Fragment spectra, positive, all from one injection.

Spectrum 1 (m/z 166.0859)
strong (>30%): 120.0806 [C8H10N+ (CH2O2 lost)]
medium (5-30%): 103.0541 [C8H7+ (CH5NO2 lost)]
weak (<5%): 79.0541 [C6H7+ (C3H5NO2 lost)] 93.0698 [C7H9+ (C2H3NO2 lost)] 107.0489 [C7H7O+ (C2H5NO lost)] 131.0490 [C9H7O+ (H2O + NH3 lost)] 149.0599 [C9H9O2+ (NH3 lost)] 166.0861 [C9H12NO2+ precursor]
Best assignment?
Putatively Phenylalanine (C9H11NO2, [M+H]+): NC(Cc1ccccc1)C(=O)O. Compound class: Carboxylic acids and derivatives. Eluted at 284 s. Collision energy 50.

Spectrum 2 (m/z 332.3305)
strong (>30%): 58.0650 [C3H8N+] 91.0541 [C7H7+] 332.3307 [C23H42N+ precursor]
medium (5-30%): 240.2686 [C16H34N+ (C7H8 lost)]
What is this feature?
[M]+ of C23H42N: Benzyl-dimethyl-tetradecylammonium, CCCCCCCCCCCCCC[N+](C)(C)Cc1ccccc1, or an isomer much like it. Class: Benzene and substituted derivatives. (p = 0.97). Eluted at 284 s. Collision energy 50.
Possible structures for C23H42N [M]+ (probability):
  Benzyl-dimethyl-tetradecylammonium, CCCCCCCCCCCCCC[N+](C)(C)Cc1ccccc1 (0.97)
  other (0.03)

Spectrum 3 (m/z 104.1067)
strong (>30%): 104.1068 [C5H14NO+ precursor]
medium (5-30%): 58.0650 [C3H8N+ (C2H6O lost)] 60.0806 [C3H10N+ (C2H4O lost)]
weak (<5%): 45.0334 [C2H5O+ (C3H9N lost)] 47.0581
Identity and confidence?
Composition C5H14NO+; not identified further. Class: Organonitrogen compounds. (p = 1.00). Eluted at 284 s. Collision energy 50.

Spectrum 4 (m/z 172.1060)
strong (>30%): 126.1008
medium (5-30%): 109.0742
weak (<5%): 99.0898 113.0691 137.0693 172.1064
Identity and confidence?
Not annotated. Eluted at 285 s. Collision energy 50.

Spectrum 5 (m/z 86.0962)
strong (>30%): 43.0541 [C3H7+ (C2H5N lost)] 44.0494 [C2H6N+ (C3H6 lost)] 86.0963 [C5H12N+ precursor]
medium (5-30%): 41.0386 [C3H5+ (C2H7N lost)] 42.0337 [C2H4N+ (C3H8 lost)] 52.9259
What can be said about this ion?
Composition C5H12N+; not identified further. Possibly formed in the source. (p = 1.00). Eluted at 285 s. Collision energy 50.

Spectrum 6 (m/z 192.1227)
strong (>30%): 45.0335 [C2H5O+] 192.1227 [C8H18NO4+ precursor]
medium (5-30%): 58.0651 [C3H8N+] 60.0807 [C3H10N+] 146.1169 [C7H16NO2+ (CH2O2 lost)]
What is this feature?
Composition C8H18NO4+; not identified further. (p = 1.00). Eluted at 285 s. Collision energy 50.

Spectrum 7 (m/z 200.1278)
strong (>30%): 200.1281 [C10H18NO3+ precursor]
medium (5-30%): 67.0539 [C5H7+] 100.9979 140.1079 [C8H14NO+ (C2H4O2 lost)] 182.1177 [C10H16NO2+ (H2O lost)] 191.8264
Identity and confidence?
Composition C10H18NO3+; not identified further. (p = 0.99). Eluted at 285 s. Collision energy 50.
Possible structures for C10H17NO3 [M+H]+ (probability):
  3-acetyl-5-butan-2-yl-4-hydroxypyrrolidin-2-one, CCC(C)C1NC(=O)C(C(C)=O)C1O (0.10)
  methyl 1-oxa-8-azaspiro[4.5]decane-2-carboxylate, COC(=O)C1CCC2(CCNCC2)O1 (0.05)
  2-[1-(2-amino-2-oxoethyl)cyclohexyl]acetic acid, NC(=O)CC1(CC(=O)O)CCCCC1 (0.04)
  other (0.81)

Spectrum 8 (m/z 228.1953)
strong (>30%): 52.0615 55.0543 [C4H7+] 67.0541 [C5H7+] 69.0696 [C5H9+] 81.0702 [C6H9+] 91.9332 95.0855 [C7H11+] 102.8642 116.0231 151.8801
Identity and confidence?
Composition C13H26NO2+; not identified further. (p = 1.00). Eluted at 285 s. Collision energy 50.
Possible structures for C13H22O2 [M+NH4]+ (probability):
  1,5-Dimethyl-1-vinylhex-4-enyl propionate, C=CC(C)(CCC=C(C)C)OC(=O)CC (0.18)
  Neryl propionate, CCC(=O)OCC=C(C)CCC=C(C)C (0.04)
  other (0.78)

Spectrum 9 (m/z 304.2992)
strong (>30%): 58.0650 [C3H8N+] 91.0541 [C7H7+] 304.2996 [C21H38N+ precursor]
medium (5-30%): 212.2373 [C14H30N+ (C7H8 lost)]
weak (<5%): 57.0696 171.1820 196.8697 244.0290 251.1006
Which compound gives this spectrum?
Composition C21H38N+; not identified further. Class: Benzene and substituted derivatives. (p = 1.00). Eluted at 286 s. Collision energy 50.

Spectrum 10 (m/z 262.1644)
strong (>30%): 85.0283 [C4H5O2+]
medium (5-30%): 59.0491 [C3H7O+] 60.0809 [C3H10N+] 103.0390 [C4H7O3+] 145.0495 [C6H9O4+] 262.1656 [C12H24NO5+ precursor]
weak (<5%): 53.0270 55.0541 [C4H7+] 57.0335 [C3H5O+] 70.1044 91.9498 144.1017 159.0639 203.0924
What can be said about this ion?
Level 3: CAR 5:0;O | C12H23NO5 | [M+H]+. Eluted at 286 s. Collision energy 50.

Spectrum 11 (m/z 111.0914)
strong (>30%): 111.0915 [C6H11N2+ precursor]
medium (5-30%): 70.0651 [C4H8N+ (C2H3N lost)]
weak (<5%): 83.0602 [C4H7N2+ (C2H4 lost)]
Best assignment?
Composition C6H11N2+; not identified further. (p = 1.00). Eluted at 286 s. Collision energy 50.

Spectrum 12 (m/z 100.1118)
strong (>30%): 55.0542 [C4H7+ (C2H7N lost)] 83.0855 [C6H11+ (NH3 lost)] 100.1121 [C6H14N+ precursor]
Best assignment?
Composition C6H14N+; not identified further. (p = 1.00). Eluted at 286 s. Collision energy 50.

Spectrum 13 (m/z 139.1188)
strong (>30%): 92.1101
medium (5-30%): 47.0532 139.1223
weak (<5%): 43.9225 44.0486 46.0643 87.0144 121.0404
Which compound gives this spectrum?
Unknown. Eluted at 287 s. Collision energy 50.

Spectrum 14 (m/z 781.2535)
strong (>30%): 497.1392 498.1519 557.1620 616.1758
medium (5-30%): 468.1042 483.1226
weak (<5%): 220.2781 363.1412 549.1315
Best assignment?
Unassigned. Eluted at 287 s. Collision energy 50.

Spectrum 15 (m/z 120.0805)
strong (>30%): 120.0806 [C8H10N+ precursor]
medium (5-30%): 93.0697 [C7H9+ (HCN lost)] 103.0541 [C8H7+ (NH3 lost)]
weak (<5%): 42.0337 [C2H4N+ (C6H6 lost)] 77.0385 91.0544 [C7H7+ (CH3N lost)] 95.0490 102.0915 105.0444 118.0654
Best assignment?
Composition C8H10N+; not identified further. Possibly formed in the source. (p = 1.00). Eluted at 288 s. Collision energy 50.

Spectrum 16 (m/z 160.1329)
strong (>30%): 55.0542 [C4H7+] 60.0807 [C3H10N+] 101.0595 [C5H9O2+ (C3H9N lost)] 160.1331 [C8H18NO2+ precursor]
medium (5-30%): 45.0335 [C2H5O+] 57.0335 [C3H5O+] 59.0490 [C3H7O+] 73.0647 [C4H9O+ (C4H9NO lost)] 83.0493 [C5H7O+ (C3H11NO lost)]
weak (<5%): 114.9260 129.0977
Annotation?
Composition C8H18NO2+; not identified further. (p = 1.00). Eluted at 288 s. Collision energy 50.

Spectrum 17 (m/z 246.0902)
strong (>30%): 60.0807 [C3H10N+] 82.0286 [C4H4NO+] 169.0065 [C6H5N2O2S+ (C3H11NO lost)] 187.0172 [C6H7N2O3S+ (C3H9N lost)] 246.0902 [C9H16N3O3S+ precursor]
medium (5-30%): 58.0651 [C3H8N+] 58.9860 59.0728 98.0060 [C4H4NS+] 100.0391 [C4H6NO2+] 110.0229 [C5H4NO2+] 114.0661 [C4H8N3O+] 128.0343 [C5H6NO3+] 136.0521 143.0275 [C5H7N2OS+]
Annotation?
Composition C9H16N3O3S+; not identified further. Class: Carboxylic acids and derivatives. (p = 0.99). Eluted at 288 s. Collision energy 50.
Possible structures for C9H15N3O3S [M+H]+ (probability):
  C[N+](C)(C)C(CC1NC(=S)NC1=O)C(=O)[O-] (in silico) (0.08)
  C[N+](C)(C)C(C(=O)[O-])C(O)c1c[nH]c(=S)[nH]1 (0.06)
  other (0.86)

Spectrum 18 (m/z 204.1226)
strong (>30%): 85.0283 [C4H5O2+]
medium (5-30%): 60.0807 [C3H10N+] 145.0494 [C6H9O4+ (C3H9N lost)] 204.1227 [C9H18NO4+ precursor]
weak (<5%): 57.0334 144.1019
What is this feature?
Composition C9H18NO4+; not identified further. Class: Carboxylic acids and derivatives. (p = 1.00). Eluted at 289 s. Collision energy 50.

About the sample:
Species: Homo sapiens (uninfected)
Acquired on: Thermo Orbitrap Exploris 240
Time: 8 h
Health: uninfected
Treatment: vehicle (DMSO)
Material: red blood cells
Sample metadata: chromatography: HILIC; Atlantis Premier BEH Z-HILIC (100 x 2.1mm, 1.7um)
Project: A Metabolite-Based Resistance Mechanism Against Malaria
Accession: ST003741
